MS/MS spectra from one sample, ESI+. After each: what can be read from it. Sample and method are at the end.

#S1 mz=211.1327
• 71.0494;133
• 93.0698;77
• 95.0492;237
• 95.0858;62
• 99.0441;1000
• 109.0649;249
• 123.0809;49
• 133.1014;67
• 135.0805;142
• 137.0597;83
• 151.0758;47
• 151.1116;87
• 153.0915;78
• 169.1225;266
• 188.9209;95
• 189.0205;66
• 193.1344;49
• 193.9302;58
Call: The ion is C12H19O3+. Confidence 1.00. tR 118 s.

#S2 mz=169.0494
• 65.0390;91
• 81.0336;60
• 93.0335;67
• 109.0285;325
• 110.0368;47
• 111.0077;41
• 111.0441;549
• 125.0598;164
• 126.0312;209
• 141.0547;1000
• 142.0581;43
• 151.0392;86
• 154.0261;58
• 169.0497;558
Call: The ion is C8H9O4+. Confidence 1.00. tR 115 s.

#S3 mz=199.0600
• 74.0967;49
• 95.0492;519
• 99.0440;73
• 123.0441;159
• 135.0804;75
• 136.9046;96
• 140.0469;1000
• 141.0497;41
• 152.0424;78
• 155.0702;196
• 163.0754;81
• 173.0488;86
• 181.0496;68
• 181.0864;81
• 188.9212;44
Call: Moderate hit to Syringic acid, COc1cc(C(=O)O)cc(OC)c1O; C9H10O5 as [M+H]+. The formula is firmer than the structure. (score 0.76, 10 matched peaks). tR 122 s.

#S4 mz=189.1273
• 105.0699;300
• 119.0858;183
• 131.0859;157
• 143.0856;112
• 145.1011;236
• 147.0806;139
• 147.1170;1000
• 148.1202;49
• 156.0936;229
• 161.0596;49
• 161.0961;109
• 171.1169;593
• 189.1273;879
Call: The ion is C13H17O+. Confidence 1.00. tR 121 s.

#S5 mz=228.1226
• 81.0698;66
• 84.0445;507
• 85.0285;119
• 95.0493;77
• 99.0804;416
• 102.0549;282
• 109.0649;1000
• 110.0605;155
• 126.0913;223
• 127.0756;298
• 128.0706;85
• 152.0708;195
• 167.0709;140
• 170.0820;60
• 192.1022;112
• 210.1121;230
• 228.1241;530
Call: The ion is C11H18NO4+. Confidence 1.00. tR 119 s.

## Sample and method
Acquired on: Q Exactive
Study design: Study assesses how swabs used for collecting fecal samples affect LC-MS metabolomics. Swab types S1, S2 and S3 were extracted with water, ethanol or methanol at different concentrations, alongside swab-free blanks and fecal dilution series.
Run type: blank
Method: C18 RP-UHPLC Q Exactive positive
Title: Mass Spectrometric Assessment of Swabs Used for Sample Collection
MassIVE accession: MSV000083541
